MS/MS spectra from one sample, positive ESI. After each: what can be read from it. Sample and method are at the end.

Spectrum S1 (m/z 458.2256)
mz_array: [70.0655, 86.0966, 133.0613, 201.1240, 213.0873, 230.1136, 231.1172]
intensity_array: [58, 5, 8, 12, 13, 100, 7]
label: ["C4H8N+", "C5H12N+", "C4H9N2O3+", "C9H17N2O3+", "C9H13N2O4+", "C9H16N3O4+", null]
Ion formula C19H32N5O8+; adduct and structure open. RT = 107 s

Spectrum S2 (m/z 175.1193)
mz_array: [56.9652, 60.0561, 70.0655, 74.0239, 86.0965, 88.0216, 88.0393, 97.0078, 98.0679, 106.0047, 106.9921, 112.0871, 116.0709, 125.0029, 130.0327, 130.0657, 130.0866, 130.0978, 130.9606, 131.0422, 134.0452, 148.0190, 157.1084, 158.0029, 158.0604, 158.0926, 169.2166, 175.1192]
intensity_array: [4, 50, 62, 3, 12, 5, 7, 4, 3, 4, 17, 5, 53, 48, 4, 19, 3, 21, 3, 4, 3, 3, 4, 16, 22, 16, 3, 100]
label: [null, null, "C4H8N+", "C2H4NO2+", "C5H12N+", null, "C3H6NO2+", null, null, null, null, "C5H10N3+", "C5H10NO2+ (*CCCC(N)C(=O)O)", null, null, null, null, "C5H12N3O+", null, null, null, null, "C6H13N4O+", null, null, "C6H12N3O2+", null, "precursor"]
Arginine, NC(N)=NCCCC(N)C(=O)O; C6H14N4O2, [M+H]+. No standard was run. RT = 109 s.
Chance of each structure for C6H14N4O2 [M+H]+: Arginine, NC(N)=NCCCC(N)C(=O)O: 91%; not listed: 9%

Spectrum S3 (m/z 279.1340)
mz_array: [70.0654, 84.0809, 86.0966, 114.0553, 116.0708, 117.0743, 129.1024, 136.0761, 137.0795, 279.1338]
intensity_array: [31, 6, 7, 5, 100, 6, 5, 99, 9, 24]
label: ["C4H8N+ pyrrolinium (proline/pyrrolidine immonium)", "C5H10N+", "C5H12N+", "C5H8NO2+ (*N1CCCC1C(=O)O)", "C5H10NO2+ (*N1CCCC1C(=O)O)", null, null, "C8H10NO+ tyrosine immonium", null, "precursor"]
Level 2: tyrosyl-proline | C14H18N2O4 | [M+H]+ | NC(Cc1ccc(O)cc1)C(=O)N1CCCC1C(=O)O. RT = 109 s

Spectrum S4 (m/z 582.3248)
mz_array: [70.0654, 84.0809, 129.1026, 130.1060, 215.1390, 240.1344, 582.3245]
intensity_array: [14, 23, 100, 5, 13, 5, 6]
label: ["C4H8N+", "C5H10N+", "C6H13N2O+", null, "C10H19N2O3+", "C11H18N3O3+", "precursor"]
Ion formula C26H44N7O8+; adduct and structure open. RT = 109 s

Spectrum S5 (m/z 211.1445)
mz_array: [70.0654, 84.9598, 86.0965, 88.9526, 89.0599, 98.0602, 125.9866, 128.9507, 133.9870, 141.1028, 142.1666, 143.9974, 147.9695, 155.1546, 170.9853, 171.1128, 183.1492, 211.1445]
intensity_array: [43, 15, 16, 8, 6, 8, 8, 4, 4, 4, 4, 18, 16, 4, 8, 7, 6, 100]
label: ["C4H8N+", null, "C5H12N+", null, null, "C5H8NO+", null, null, null, "C7H13N2O+", null, null, null, "C9H19N2+", null, "C8H15N2O2+", "C10H19N2O+", "precursor"]
Ion formula C11H19N2O2+; adduct and structure open. Likely class: Carboxylic acids and derivatives. RT = 110 s.
Chance of each structure for C11H18N2O2 [M+H]+: Cyclo(proline-leucine), CC(C)CC1NC(=O)C2CCCN2C1=O: 18%; not listed: 82%

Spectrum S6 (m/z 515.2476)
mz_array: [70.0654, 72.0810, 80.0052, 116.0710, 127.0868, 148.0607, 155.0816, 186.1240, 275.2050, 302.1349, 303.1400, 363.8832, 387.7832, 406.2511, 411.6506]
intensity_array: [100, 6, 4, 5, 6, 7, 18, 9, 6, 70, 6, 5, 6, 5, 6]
label: ["C4H8N+", "C4H10N+", null, "C5H10NO2+", "C6H11N2O+", "C5H10NO4+", "C7H11N2O2+", "C8H16N3O2+", null, "C12H20N3O6+", null, null, null, null, null]
C21H35N6O9+; most likely C21H34N6O9 as [M+H]+. No structure assigned. Likely class: Carboxylic acids and derivatives. RT = 110 s.
Chance of each structure for C21H34N6O9 [M+H]+: CC(C)C(NC(=O)C(N)CC(N)=O)C(=O)N1CCCC1C(=O)NCC(=O)NC(CCC(=O)O)C(=O)O (in silico): 21%; not listed: 79%

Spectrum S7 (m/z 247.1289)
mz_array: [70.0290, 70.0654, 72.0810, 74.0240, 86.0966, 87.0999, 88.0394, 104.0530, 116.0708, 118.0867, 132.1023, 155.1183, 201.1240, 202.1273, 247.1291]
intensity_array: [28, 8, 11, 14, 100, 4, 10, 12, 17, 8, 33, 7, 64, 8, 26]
label: ["C3H4NO+", "C4H8N+", "C4H10N+", "C2H4NO2+", "C5H12N+", null, "C3H6NO2+", null, "C5H10NO2+", "C5H12NO2+", "C6H14NO2+", "C8H15N2O+", "C9H17N2O3+", null, "precursor"]
C10H19N2O5+; most likely C10H18N2O5 as [M+H]+. No structure assigned. RT = 113 s.
Chance of each structure for C10H18N2O5 [M+H]+: beta-Aspartylleucine, CC(C)CC(NC(=O)CC(N)C(=O)O)C(=O)O: 43%; Asp-Ile, CCC(C)C(NC(=O)C(N)CC(=O)O)C(=O)O: 3%; not listed: 54%

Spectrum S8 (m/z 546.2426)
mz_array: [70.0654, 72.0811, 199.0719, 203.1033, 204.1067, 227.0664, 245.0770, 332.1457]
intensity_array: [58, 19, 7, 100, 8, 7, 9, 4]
label: ["C4H8N+", "C4H10N+", "C8H11N2O4+", "C8H15N2O4+", null, "C9H11N2O5+", "C9H13N2O6+", "C13H22N3O7+"]
C22H36N5O11+; most likely C22H35N5O11 as [M+H]+. No structure assigned. RT = 116 s.
Chance of each structure for C22H35N5O11 [M+H]+: CC(C)C(NC(=O)C(CCC(=O)O)NC(=O)C(N)CC(=O)O)C(=O)N1CCCC1C(=O)NC(CO)C(=O)O (in silico): 13%; not listed: 87%

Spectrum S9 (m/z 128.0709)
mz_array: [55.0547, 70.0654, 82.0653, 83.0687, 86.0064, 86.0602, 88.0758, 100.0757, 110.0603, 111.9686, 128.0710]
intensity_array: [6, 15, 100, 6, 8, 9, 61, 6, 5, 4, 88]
label: ["C4H7+", "C4H8N+", "C5H8N+", null, null, "C4H8NO+", null, "C5H10NO+", "C6H8NO+", null, "precursor"]
C6H10NO2+; most likely C6H9NO2 as [M+H]+. No structure assigned. Likely class: Carboxylic acids and derivatives. RT = 116 s.
Chance of each structure for C6H9NO2 [M+H]+: 2,3,4,5-tetrahydropyridine-2-carboxylic acid, O=C(O)C1CCCC=N1: 11%; 4-methyl-2,3-dihydro-1H-pyrrole-2-carboxylic acid, CC1=CNC(C(=O)O)C1: 6%; not listed: 83%

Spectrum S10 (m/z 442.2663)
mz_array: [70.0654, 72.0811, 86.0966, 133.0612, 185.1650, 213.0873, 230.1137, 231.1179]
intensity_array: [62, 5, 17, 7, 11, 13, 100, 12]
label: ["C4H8N+", "C4H10N+", "C5H12N+", "C4H9N2O3+", "C10H21N2O+", "C9H13N2O4+", "C9H16N3O4+", null]
C20H36N5O6+; most likely C20H35N5O6 as [M+H]+. No structure assigned. RT = 119 s.
Chance of each structure for C20H35N5O6 [M+H]+: CC(C)CC(N)C(=O)NC(C(=O)N1CCCC1C(=O)NC(CC(N)=O)C(=O)O)C(C)C (in silico): 7%; CCC(C)C(N)C(=O)NC(C(=O)N1CCCC1C(=O)NC(CC(N)=O)C(=O)O)C(C)C (in silico): 4%; not listed: 89%

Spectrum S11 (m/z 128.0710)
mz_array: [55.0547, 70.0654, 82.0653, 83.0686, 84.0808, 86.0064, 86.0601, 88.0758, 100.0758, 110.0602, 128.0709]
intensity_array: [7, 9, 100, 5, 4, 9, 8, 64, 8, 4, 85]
label: ["C4H7+", "C4H8N+", "C5H8N+", null, "C5H10N+", null, "C4H8NO+", null, "C5H10NO+", "C6H8NO+", "precursor"]
C6H10NO2+; most likely C6H9NO2 as [M+H]+. No structure assigned. RT = 129 s.
Chance of each structure for C6H9NO2 [M+H]+: 2,3,4,5-tetrahydropyridine-2-carboxylic acid, O=C(O)C1CCCC=N1: 11%; 4-methyl-2,3-dihydro-1H-pyrrole-2-carboxylic acid, CC1=CNC(C(=O)O)C1: 6%; not listed: 83%

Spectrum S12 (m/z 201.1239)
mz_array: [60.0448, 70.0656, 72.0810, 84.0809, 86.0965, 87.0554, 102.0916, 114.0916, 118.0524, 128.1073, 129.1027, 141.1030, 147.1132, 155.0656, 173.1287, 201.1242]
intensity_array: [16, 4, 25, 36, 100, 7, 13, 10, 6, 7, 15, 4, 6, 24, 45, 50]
label: ["C2H6NO+", "C4H8N+", "C4H10N+", "C5H10N+", "C5H12N+", "C3H7N2O+", "C5H12NO+", "C6H12NO+", null, "C7H14NO+", "C6H13N2O+", "C7H13N2O+", "C6H15N2O2+", null, "C8H17N2O2+", "precursor"]
Ion formula C9H17N2O3+; adduct and structure open. RT = 132 s

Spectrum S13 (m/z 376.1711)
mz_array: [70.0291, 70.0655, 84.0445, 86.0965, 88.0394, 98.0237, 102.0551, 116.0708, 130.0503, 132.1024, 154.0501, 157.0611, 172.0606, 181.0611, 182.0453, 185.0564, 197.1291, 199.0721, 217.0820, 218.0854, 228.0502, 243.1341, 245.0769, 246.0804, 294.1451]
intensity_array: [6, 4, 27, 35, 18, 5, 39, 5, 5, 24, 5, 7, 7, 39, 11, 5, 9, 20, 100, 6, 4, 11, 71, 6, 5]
label: ["C3H4NO+", "C4H8N+", "C4H6NO+", "C5H12N+", "C3H6NO2+", "C4H4NO2+", "C4H8NO2+", "C5H10NO2+", "C5H8NO3+", "C6H14NO2+", "C7H8NO3+", "C6H9N2O3+", "C7H10NO4+", "C8H9N2O3+", "C8H8NO4+", "C7H9N2O4+", "C10H17N2O2+", "C8H11N2O4+", "C8H13N2O5+", null, "C9H10NO6+", "C11H19N2O4+", "C9H13N2O6+", null, "C14H20N3O4+"]
C15H26N3O8+; most likely C15H25N3O8 as [M+H]+. No structure assigned. RT = 133 s.
Chance of each structure for C15H25N3O8 [M+H]+: Asp-Glu-Leu, CC(C)CC(NC(=O)C(CCC(=O)O)NC(=O)C(N)CC(=O)O)C(=O)O: 10%; Asp-Glu-Ile, CCC(C)C(NC(=O)C(CCC(=O)O)NC(=O)C(N)CC(=O)O)C(=O)O: 7%; Glu-Asp-Ile, CCC(C)C(NC(=O)C(CC(=O)O)NC(=O)C(N)CCC(=O)O)C(=O)O: 4%; not listed: 79%

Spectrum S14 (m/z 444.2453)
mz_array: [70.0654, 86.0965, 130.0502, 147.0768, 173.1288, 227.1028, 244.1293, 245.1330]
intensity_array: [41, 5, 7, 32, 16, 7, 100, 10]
label: ["C4H8N+", "C5H12N+", "C5H8NO3+", "C5H11N2O3+", "C8H17N2O2+", "C10H15N2O4+", "C10H18N3O4+", null]
C19H34N5O7+; most likely C19H33N5O7 as [M+H]+. No structure assigned. RT = 137 s

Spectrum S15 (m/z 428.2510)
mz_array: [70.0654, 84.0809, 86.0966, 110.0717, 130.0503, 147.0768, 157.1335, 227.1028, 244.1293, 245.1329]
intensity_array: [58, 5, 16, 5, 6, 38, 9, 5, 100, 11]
label: ["C4H8N+", "C5H10N+", "C5H12N+", "C5H8N3+", "C5H8NO3+", "C5H11N2O3+", "C8H17N2O+", "C10H15N2O4+", "C10H18N3O4+", null]
C19H34N5O6+; most likely C19H33N5O6 as [M+H]+. No structure assigned. RT = 141 s.
Chance of each structure for C19H33N5O6 [M+H]+: CCC(C)C(NC(=O)C(C)N)C(=O)N1CCCC1C(=O)NC(CCC(N)=O)C(=O)O (in silico): 10%; CC(C)CC(NC(=O)C(C)N)C(=O)N1CCCC1C(=O)NC(CCC(N)=O)C(=O)O (in silico): 7%; not listed: 83%

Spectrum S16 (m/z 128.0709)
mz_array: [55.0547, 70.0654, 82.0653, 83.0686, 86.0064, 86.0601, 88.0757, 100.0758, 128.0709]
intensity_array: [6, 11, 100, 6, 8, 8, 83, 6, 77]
label: ["C4H7+", "C4H8N+", "C5H8N+", null, null, "C4H8NO+", null, "C5H10NO+", "precursor"]
C6H10NO2+; most likely C6H9NO2 as [M+H]+. No structure assigned. Likely class: Carboxylic acids and derivatives. RT = 142 s.
Chance of each structure for C6H9NO2 [M+H]+: 2,3,4,5-tetrahydropyridine-2-carboxylic acid, O=C(O)C1CCCC=N1: 11%; 4-methyl-2,3-dihydro-1H-pyrrole-2-carboxylic acid, CC1=CNC(C(=O)O)C1: 6%; not listed: 83%

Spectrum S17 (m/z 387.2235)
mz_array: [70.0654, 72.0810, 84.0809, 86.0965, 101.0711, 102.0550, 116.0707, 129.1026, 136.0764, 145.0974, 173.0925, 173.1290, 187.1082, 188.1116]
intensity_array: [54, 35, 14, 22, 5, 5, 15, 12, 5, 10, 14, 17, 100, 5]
label: ["C4H8N+", "C4H10N+", "C5H10N+", "C5H12N+", "C4H9N2O+", "C4H8NO2+", "C5H10NO2+", "C6H13N2O+", "C8H10NO+", "C6H13N2O2+", "C7H13N2O3+", "C8H17N2O2+", "C8H15N2O3+", null]
C17H31N4O6+; most likely C17H30N4O6 as [M+H]+. No structure assigned. RT = 148 s.
Chance of each structure for C17H30N4O6 [M+H]+: CC(NC(=O)C1CCCN1C(=O)C(NC(=O)C(N)C(C)O)C(C)C)C(=O)O (in silico): 21%; not listed: 79%

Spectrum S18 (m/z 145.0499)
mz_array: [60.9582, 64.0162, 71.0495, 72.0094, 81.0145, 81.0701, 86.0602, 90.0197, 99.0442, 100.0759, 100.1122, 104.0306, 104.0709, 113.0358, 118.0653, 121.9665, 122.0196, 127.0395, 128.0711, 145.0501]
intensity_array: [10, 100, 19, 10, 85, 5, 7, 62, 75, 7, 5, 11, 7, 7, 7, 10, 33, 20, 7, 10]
label: [null, null, "C4H7O+", null, null, null, null, null, "C5H7O2+", null, null, null, null, null, null, null, null, "C6H7O3+", null, "precursor"]
Ion formula C6H9O4+; adduct and structure open. RT = 175 s

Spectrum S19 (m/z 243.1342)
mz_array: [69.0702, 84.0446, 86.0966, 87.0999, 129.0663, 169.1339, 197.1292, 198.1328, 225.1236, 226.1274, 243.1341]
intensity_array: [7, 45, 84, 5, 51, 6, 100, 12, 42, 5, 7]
label: ["C5H9+", "C4H6NO+", "C5H12N+", null, "C5H9N2O2+", "C9H17N2O+", "C10H17N2O2+", null, "C11H17N2O3+", null, "precursor"]
Ion formula C11H19N2O4+; adduct and structure open. RT = 181 s

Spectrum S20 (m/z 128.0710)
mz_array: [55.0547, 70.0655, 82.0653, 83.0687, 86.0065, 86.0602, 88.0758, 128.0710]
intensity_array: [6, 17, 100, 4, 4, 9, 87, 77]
label: ["C4H7+", "C4H8N+", "C5H8N+", null, null, "C4H8NO+", null, "precursor"]
C6H10NO2+; most likely C6H9NO2 as [M+H]+. No structure assigned. RT = 182 s.
Chance of each structure for C6H9NO2 [M+H]+: 2,3,4,5-tetrahydropyridine-2-carboxylic acid, O=C(O)C1CCCC=N1: 11%; 4-methyl-2,3-dihydro-1H-pyrrole-2-carboxylic acid, CC1=CNC(C(=O)O)C1: 6%; not listed: 83%

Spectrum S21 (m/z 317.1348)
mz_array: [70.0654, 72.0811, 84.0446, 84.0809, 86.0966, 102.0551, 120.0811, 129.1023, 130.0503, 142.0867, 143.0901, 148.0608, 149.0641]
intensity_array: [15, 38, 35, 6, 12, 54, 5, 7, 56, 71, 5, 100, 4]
label: ["C4H8N+", "C4H10N+", "C4H6NO+", "C5H10N+", "C5H12N+", "C4H8NO2+", "C8H10N+", "C6H13N2O+", "C5H8NO3+", "C7H12NO2+", null, "C5H10NO4+", null]
C13H21N2O7+; most likely C13H20N2O7 as [M+H]+. No structure assigned. Likely class: Carboxylic acids and derivatives. RT = 189 s.
Chance of each structure for C13H20N2O7 [M+H]+: CC(=O)C(=O)NC(C(=O)NC(CCC(=O)O)C(=O)O)C(C)C (in silico): 12%; not listed: 88%

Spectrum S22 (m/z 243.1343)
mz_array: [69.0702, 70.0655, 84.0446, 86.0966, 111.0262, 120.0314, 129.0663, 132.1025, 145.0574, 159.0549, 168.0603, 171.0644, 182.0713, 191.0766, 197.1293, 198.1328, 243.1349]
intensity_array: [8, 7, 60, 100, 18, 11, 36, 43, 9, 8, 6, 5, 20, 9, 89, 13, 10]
label: ["C5H9+", "C4H8N+", "C4H6NO+", "C5H12N+", null, null, "C5H9N2O2+", "C6H14NO2+", null, null, null, null, null, null, "C10H17N2O2+", null, "precursor"]
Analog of Pyroglutamylvaline (CC(C)C(NC(=O)C1CCC(=O)N1)C(=O)O); mass difference +14.0157, +CH2. That gives C11H18N2O4 ([M+H]+). The link is tentative. RT = 195 s

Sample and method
Source: Staphylococcus aureus
MS platform: Q Exactive
Preparation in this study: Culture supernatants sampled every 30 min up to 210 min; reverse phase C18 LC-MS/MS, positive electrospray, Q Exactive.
Time: 150 min
Method: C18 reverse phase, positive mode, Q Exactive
Material: culture supernatant
Medium: RPMI + 10% LB
Dataset: U01 ReDU-MS2 Staphylococcus Aureus USA300 Orbitrap Tandem MS
Keywords: RPMI, CA-MHB, Exo-metabolomics
